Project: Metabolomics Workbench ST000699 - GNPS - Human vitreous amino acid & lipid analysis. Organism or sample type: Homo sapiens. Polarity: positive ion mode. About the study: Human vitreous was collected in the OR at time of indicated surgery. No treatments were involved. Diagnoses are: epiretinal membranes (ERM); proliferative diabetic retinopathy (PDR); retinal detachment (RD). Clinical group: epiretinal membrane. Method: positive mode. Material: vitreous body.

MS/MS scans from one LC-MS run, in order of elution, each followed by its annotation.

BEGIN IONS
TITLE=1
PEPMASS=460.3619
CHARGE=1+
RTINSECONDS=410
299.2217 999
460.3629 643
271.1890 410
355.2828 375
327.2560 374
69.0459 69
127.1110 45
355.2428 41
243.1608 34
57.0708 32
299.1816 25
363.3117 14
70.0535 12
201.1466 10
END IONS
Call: Composition C25H50NO6+; not identified further. Likely class: Glycerolipids. Estimated probability 1.00.

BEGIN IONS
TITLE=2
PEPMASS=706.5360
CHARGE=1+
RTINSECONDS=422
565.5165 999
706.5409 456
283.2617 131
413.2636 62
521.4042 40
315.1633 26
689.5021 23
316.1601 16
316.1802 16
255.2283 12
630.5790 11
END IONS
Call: Level 3: PE 33:0 | C38H76NO8P | [M+H]+.

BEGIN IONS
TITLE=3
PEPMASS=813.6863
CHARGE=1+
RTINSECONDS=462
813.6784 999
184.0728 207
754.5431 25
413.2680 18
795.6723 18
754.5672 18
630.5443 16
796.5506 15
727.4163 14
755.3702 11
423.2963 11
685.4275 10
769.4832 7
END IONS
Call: Peaks explained: 795.6723 C47H92N2O5P+, 423.2963 C20H44N2O5P+, 184.0728 C5H15NO4P+. Fragments are those of a sphingomyelin. Mass fits SM 42:2;O2, C47H93N2O6P, as [M+H]+. Only the total of carbons and double bonds is known.

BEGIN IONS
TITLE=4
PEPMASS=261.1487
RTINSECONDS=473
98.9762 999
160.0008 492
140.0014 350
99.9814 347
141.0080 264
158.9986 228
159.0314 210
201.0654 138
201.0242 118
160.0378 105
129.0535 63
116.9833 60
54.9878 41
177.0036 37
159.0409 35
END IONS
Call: Unknown.

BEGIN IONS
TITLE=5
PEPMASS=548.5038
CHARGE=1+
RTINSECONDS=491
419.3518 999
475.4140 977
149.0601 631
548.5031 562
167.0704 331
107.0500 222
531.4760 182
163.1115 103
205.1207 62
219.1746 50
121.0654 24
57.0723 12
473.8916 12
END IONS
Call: Composition C35H66NO3+; not identified further. Likely class: Fatty Acyls. Estimated probability 1.00.

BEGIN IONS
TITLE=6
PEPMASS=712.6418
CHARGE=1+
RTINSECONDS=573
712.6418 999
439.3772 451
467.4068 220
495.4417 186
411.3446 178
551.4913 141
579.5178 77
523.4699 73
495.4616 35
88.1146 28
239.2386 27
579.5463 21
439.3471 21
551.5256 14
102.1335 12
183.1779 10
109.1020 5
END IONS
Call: Fragments: 467.4068 C29H55O4+, 439.3772 C27H51O4+. Composition C43H86NO6+; not identified further. Likely class: Glycerolipids. Estimated probability 1.00.

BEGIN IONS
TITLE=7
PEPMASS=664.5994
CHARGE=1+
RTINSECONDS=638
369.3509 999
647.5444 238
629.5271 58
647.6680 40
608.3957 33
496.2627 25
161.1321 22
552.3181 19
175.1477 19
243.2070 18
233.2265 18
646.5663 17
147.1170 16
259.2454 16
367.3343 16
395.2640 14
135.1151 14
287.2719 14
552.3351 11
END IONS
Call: Lipid: CE 18:3 (C45H74O2, [M+NH4]+).

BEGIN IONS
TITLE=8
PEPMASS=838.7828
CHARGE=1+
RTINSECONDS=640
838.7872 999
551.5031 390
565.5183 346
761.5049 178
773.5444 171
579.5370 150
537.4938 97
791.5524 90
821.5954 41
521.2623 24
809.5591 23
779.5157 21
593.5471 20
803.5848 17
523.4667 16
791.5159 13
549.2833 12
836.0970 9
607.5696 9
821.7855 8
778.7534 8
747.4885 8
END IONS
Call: Level 3: TG 49:0 | C52H100O6 | [M+NH4]+.

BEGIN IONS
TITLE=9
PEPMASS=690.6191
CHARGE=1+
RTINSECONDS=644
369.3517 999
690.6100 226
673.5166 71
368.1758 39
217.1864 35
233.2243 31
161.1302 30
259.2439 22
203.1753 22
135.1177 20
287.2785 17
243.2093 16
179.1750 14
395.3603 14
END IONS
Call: Lipid: CE 20:4 (C47H76O2, [M+NH4]+). The chain is known only by its carbons and double bonds.

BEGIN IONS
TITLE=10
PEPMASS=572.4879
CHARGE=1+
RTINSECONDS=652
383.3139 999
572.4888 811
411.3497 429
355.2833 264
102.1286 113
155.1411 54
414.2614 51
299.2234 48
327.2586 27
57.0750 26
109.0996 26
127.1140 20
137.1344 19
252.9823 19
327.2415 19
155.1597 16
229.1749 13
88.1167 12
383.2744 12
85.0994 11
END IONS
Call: Main product ions: 411.3497 C25H47O4+, 383.3139 C23H43O4+, 355.2833 C21H39O4+. Composition C33H66NO6+; not identified further. Likely class: Glycerolipids. Estimated probability 1.00.

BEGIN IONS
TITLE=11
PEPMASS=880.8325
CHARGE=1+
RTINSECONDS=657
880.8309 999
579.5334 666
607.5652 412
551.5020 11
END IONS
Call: Likely formula C55H106O6 ([M+NH4]+, ion C55H110NO6+). Likely class: Glycerolipids. Estimated probability 1.00.

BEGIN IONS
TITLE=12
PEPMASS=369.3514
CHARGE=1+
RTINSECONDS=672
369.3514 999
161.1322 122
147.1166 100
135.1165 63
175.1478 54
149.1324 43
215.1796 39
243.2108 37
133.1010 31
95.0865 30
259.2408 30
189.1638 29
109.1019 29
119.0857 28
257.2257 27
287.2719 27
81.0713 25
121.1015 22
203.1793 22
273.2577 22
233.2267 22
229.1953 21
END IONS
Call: Fragment formulas: 161.1322 C12H17+, 147.1166 C11H15+, 135.1165 C10H15+. Composition C27H45+; not identified further. Likely class: Steroids and steroid derivatives. Estimated probability 1.00.

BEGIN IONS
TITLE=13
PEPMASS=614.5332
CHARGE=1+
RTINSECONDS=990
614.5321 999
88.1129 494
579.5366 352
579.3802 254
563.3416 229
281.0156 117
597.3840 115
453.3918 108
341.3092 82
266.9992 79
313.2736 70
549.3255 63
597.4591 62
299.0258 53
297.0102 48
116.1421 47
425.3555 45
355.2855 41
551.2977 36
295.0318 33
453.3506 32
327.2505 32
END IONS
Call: The ion is best explained as C36H72NO6+.
